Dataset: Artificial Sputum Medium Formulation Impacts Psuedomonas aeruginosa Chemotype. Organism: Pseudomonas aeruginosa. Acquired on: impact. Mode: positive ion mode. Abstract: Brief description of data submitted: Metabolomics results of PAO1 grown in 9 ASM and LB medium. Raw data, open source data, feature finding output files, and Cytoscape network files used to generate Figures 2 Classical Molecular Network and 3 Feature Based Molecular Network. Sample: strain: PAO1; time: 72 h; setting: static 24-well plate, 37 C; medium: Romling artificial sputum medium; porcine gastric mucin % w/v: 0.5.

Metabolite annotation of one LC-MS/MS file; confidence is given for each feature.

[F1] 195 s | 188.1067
60.9889	7
91.0589	6
97.1005	4
104.9923	7
118.0677	8
119.9430	7
129.0423	4
130.0635	4
132.9993	22
139.0191	5
146.0214	7
156.0693	9
157.0752	10
158.0641	5
159.0684	100	C10H9NO+•
160.0708	4
160.9909	5
161.0729	4
172.0738	5
174.0746	6
188.1067	50	C12H14NO+ precursor
-> Ion C12H14NO+, likely [M+H]+ of C12H13NO; structure open.
Possible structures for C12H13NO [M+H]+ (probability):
  2-propylquinolin-4-ol, CCCc1cc(=O)c2ccccc2[nH]1 (0.29)
  none of these (0.71)

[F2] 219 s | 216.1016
72.9420	6
93.0769	5
98.9771	12
114.9474	22
131.9495	6
132.9581	18
142.9541	25
144.0443	13	C9H6NO+
154.0657	7	C11H8N+
155.9828	5
158.0638	8
159.0676	9
162.0549	13	C9H8NO2+
163.0108	5
166.0641	4	C12H8N+
169.0720	4
170.0597	6	C11H8NO+
171.0689	15
172.0128	8
172.0764	32	C11H10NO+
173.0810	9
182.0963	28
183.0681	20	C12H9NO+•
184.0749	16	C12H10NO+
186.0531	6
187.0957	4
198.0914	100	C13H12NO+
199.0916	22
216.0999	28	C13H14NO2+ precursor
-> Ion C13H14NO2+, likely [M+H]+ of C13H13NO2; structure open.

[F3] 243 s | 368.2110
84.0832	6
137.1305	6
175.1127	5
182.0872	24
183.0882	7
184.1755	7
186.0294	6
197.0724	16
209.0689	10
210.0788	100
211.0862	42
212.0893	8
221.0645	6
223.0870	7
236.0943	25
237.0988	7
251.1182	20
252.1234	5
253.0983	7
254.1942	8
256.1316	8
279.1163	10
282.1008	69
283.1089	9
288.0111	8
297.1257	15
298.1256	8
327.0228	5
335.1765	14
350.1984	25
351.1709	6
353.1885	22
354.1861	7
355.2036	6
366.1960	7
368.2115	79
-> No annotation.

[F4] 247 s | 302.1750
98.9753	13
109.0737	6
132.0820	6
137.0491	5
146.0594	5	C9H8NO+
156.0834	7
159.0490	9
159.0668	46	C10H9NO+•
160.9886	14
168.0764	6
172.0765	31	C11H10NO+
172.1022	5
173.0785	15
174.0788	8
175.0655	10
177.1391	6
184.0762	22	C12H10NO+
185.0815	25
186.0929	13
187.0957	7
197.0109	6
201.0043	6
201.0785	19	C12H11NO2+•
202.0856	100	C12H12NO2+
202.1171	6
203.0897	12
210.0792	5
211.0842	13
242.1526	10	C16H20NO+
256.1661	18
258.1789	5
284.1618	14
285.1685	9
286.1820	11
296.1768	6
302.1751	13	C18H24NO3+ precursor
-> The ion is C18H24NO3+.

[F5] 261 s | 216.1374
159.0674	99	C10H9NO+•
160.0717	14
172.0751	9	C11H10NO+
216.1373	100	C14H18NO+ precursor
-> [M+H]+, C14H17NO, c1cccc2[nH]c(CCCCC)cc(=O)c12, Pseudane V [level 2] Stereochemistry is not determined.

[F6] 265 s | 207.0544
152.0490	24	C11H6N+
153.0474	13
171.0536	5
179.0594	100	C12H7N2+
180.0632	10
197.0704	4
207.0536	5	C13H7N2O+ precursor
-> The ion is C13H7N2O+.
Possible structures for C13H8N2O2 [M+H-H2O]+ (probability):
  phenazine-1-carboxylic acid, O=C(O)c1cccc2nc3ccccc3nc12 (0.30)
  none of these (0.70)

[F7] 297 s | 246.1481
130.0658	6	C9H8N+
144.0447	12
158.0608	10	C10H8NO+
159.0676	100	C10H9NO+•
160.0708	10
162.0538	23	C9H8NO2+
172.0751	22	C11H10NO+
173.0824	7
175.0620	10
186.0912	47	C12H12NO+
200.1070	6
246.1481	93	C15H20NO2+ precursor
-> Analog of HHQ (CCCCCCCc1cc(=O)c2ccccc2[nH]1); mass difference +1.9793, +O -CH2. So [M+H]+ of C15H19NO2. Treat the relationship as a lead only.

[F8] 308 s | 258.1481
98.9760	5
130.0651	8	C9H8N+
132.0446	7	C8H6NO+
144.0442	8	C9H6NO+
146.0605	15	C9H8NO+
156.0802	5	C11H10N+
158.0600	28	C10H8NO+
159.0675	25	C10H9NO+•
160.0739	7
162.0555	10	C9H8NO2+
171.0667	4
172.0748	16	C11H10NO+
174.0547	9	C10H8NO2+
175.0626	26	C10H9NO2+•
183.0675	16	C12H9NO+•
184.0748	57	C12H10NO+
185.0811	16
186.0545	16	C11H8NO2+
186.0894	4
188.0698	9	C11H10NO2+
198.0908	88	C13H12NO+
199.0959	14
212.1064	14	C14H14NO+
226.1233	6	C15H16NO+
240.1378	4	C16H18NO+
258.1479	100	C16H20NO2+ precursor
-> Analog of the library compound (CCCCCC=CCc1c(C)c(O)c2ccccc2[n+]1[O-]); mass difference -28.0313, -C2H4. That gives C16H19NO2 ([M+H]+). The scaffold is a hypothesis.

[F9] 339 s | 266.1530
79.0553	10
107.0872	7
130.0666	5
145.0542	6
154.0657	4	C11H8N+
156.0819	4
158.0598	11	C10H8NO+
159.0671	100	C10H9NO+•
160.0748	26	C10H10NO+
172.0756	20	C11H10NO+
173.0807	7
183.0670	35	C12H9NO+•
184.0748	46	C12H10NO+
184.1121	5	C13H14N+
185.0824	10	C12H11NO+•
196.0743	34
197.0822	23	C13H11NO+•
198.0903	31	C13H12NO+
209.0826	6
210.0917	15	C14H12NO+
211.0975	6
212.1053	6
222.0914	15	C15H12NO+
224.1060	4	C15H14NO+
236.1066	18	C16H14NO+
237.1131	4
238.1197	7
266.1534	48	C18H20NO+ precursor
-> Best formula C18H19NO as [M+H]+; not identified further.

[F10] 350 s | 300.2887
60.0447	6	C2H6NO+
77.0400	5
81.0694	8	C6H9+
83.0857	7	C6H11+
93.0724	5
95.0845	13	C7H11+
96.0810	9	C6H10N+
97.1054	7
98.0686	9
102.9696	6
120.0636	7
143.0930	6
146.0613	8
154.1263	5
159.0643	6
166.0232	7
168.8634	5
174.0545	8
175.0603	5
176.0715	13
178.0484	8
184.2066	6	C12H26N+
186.0540	7
188.0723	10
240.2382	7
241.0931	5
252.2691	39	C17H34N+
253.2693	8
264.2673	24	C18H34N+
265.2672	12
269.1732	7
273.1083	5
273.2073	5
274.1290	6
282.2796	100	C18H36NO+
283.2802	39
-> The ion is C18H38NO2+.

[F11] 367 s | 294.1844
159.0675	25	C10H9NO+•
168.0806	11	C12H10N+
172.0754	15	C11H10NO+
184.0749	83	C12H10NO+
185.0824	100	C12H11NO+•
186.0870	13
294.1845	25	C20H24NO+ precursor
-> Formula C20H23NO ([M+H]+), rings plus double bonds: 10. No structure assigned.

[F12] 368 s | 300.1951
69.0718	4
83.0868	4
95.0874	3
130.0651	3	C9H8N+
132.0440	10	C8H6NO+
144.0445	12	C9H6NO+
146.0603	6	C9H8NO+
158.0593	18	C10H8NO+
159.0678	48	C10H9NO+•
160.0740	17
161.0767	3
162.0539	17	C9H8NO2+
172.0751	20	C11H10NO+
173.0818	5
174.0549	6	C10H8NO2+
175.0621	17	C10H9NO2+•
176.0699	4	C10H10NO2+
183.0691	8
184.0746	12	C12H10NO+
188.0706	11	C11H10NO2+
196.0782	3
197.0834	4
198.0903	16	C13H12NO+
199.0965	4
200.1050	3
202.0849	6	C12H12NO2+
210.0921	3
212.1062	9	C14H14NO+
213.1115	3
216.1013	20	C13H14NO2+
226.1203	6
252.2681	6
282.1824	4
282.2807	19
283.2824	5
300.1948	100	C19H26NO2+ precursor
-> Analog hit: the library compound | CCCCCC=CCc1c(C)c(O)c2ccccc2[n+]1[O-] | [M+H]+ | delta +14.0157 | +CH2. So [M+H]+ of C19H25NO2. The formula is firmer than the structure.

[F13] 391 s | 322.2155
159.0674	64	C10H9NO+•
160.0738	11
172.0746	46	C11H10NO+
173.0814	16
184.0747	7	C12H10NO+
185.0821	3
186.0904	8	C12H12NO+
198.0904	15	C13H12NO+
199.0987	6
200.1036	4
212.1065	6	C14H14NO+
226.1210	3
240.1381	4	C16H18NO+
254.1530	3	C17H20NO+
322.2158	100	C22H28NO+ precursor
-> Best ion formula, uncertain: C22H28NO+.
Possible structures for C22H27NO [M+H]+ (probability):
  CCC=CCC=CCC=CCCCc1cc(=O)c2ccccc2[nH]1 (in silico) (0.21)
  none of these (0.79)

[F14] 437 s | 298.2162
79.0554	2
81.0694	2	C6H9+
91.0548	2	C7H7+
95.0857	3	C7H11+
107.0865	2
109.1024	2
121.1006	3	C9H13+
125.0960	4	C8H13O+
135.1173	2	C10H15+
159.0674	27	C10H9NO+•
160.0735	2
168.0815	4	C12H10N+
172.0746	17	C11H10NO+
173.0822	4
184.0750	31	C12H10NO+
185.0824	38	C12H11NO+•
186.0899	9
198.0907	4	C13H12NO+
298.2163	100	C20H28NO+ precursor
-> Level 4: C20H27NO | [M+H]+.

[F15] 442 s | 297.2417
69.0723	6
71.0859	6	C5H11+
79.0563	9
81.0710	6
83.0504	10
83.0862	19	C6H11+
91.0545	6	C7H7+
93.0696	14	C7H9+
95.0864	25
97.0640	9	C6H9O+
105.0722	5
107.0869	16
109.1014	15	C8H13+
113.0596	6	C6H9O2+
121.1016	17	C9H13+
123.1156	5
131.0860	11	C10H11+
135.1170	21	C10H15+
139.1109	6	C9H15O+
141.1254	5
145.1013	5	C11H13+
153.1280	36	C10H17O+
154.1316	5
159.0696	9
163.1103	5
169.1583	28	C11H21O+
172.0744	14
181.1559	6
183.1375	100	C11H19O2+
184.0748	24
184.1419	10
185.0821	23
186.0931	5
251.2381	17
261.2234	5
279.2321	5	C18H31O2+
-> The ion is C18H33O3+.

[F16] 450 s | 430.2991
69.0726	5
74.0259	7
75.0287	5
135.1146	5
149.0260	34	C5H9O3S+
166.0530	96	C5H12NO3S+
167.0569	6
194.1560	5
210.0779	8
211.0862	5
223.0873	5
229.2027	5
286.2038	11
292.2635	9	C19H34NO+
311.2969	25
320.2961	30	C21H38NO+
321.2987	6
348.2260	4
366.3008	100	C22H40NO3+
367.3040	35
368.3041	5
369.3086	5
428.3930	6
428.7378	5
-> Ion C23H44NO4S+, likely [M+H]+ of C23H43NO4S; structure open. Likely class: Carboxylic acids and derivatives.

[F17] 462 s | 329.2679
75.0429	10
79.0548	21	C6H7+
83.0542	9
83.0868	21
84.0912	10
93.0709	15
95.0859	75	C7H11+
97.0648	16	C6H9O+
97.1007	36	C7H13+
98.9856	9
99.0814	21
107.0865	30
109.1015	30	C8H13+
111.1156	9
121.1007	100	C9H13+
122.1040	15
123.1166	19	C9H15+
125.0975	12
135.1168	94	C10H15+
136.1176	11
137.1310	10
138.1378	9
139.1098	9
149.1324	40	C11H17+
151.1494	15
163.1432	14
175.0607	33
177.1621	28
212.0933	10
218.1855	10
219.2106	35	C16H27+
220.2123	11
237.2196	56
238.2245	10
268.2637	12
311.2586	38	C19H35O3+
-> Ion C19H37O4+, likely [M+H]+ of C19H36O4; structure open. Likely class: Glycerolipids.

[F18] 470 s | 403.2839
79.0552	25
95.0871	30
105.0712	34
107.0862	31	C8H11+
117.0697	41	C9H9+
119.0858	48	C9H11+
121.1029	33
123.1163	26	C9H15+
129.0182	27	C5H5O4+
131.0857	49	C10H11+
133.1004	49	C10H13+
135.0813	24
145.1004	88	C11H13+
147.0803	36	C10H11O+
147.1178	28
149.0976	21
149.1330	41	C11H17+
157.1034	21
159.1159	45	C12H15+
161.1333	36	C12H17+
169.1003	23	C13H13+
171.1155	35
173.1319	34	C13H17+
175.1481	37	C13H19+
183.1193	29
187.1109	26	C13H15O+
187.1473	31	C14H19+
197.1321	23	C15H17+
199.1476	34	C15H19+
213.1644	28	C16H21+
214.1657	26
233.1118	78
293.2282	66
311.2357	100	C22H31O+
312.2426	34
403.2833	37	C25H39O4+ precursor
-> The ion is C25H39O4+.
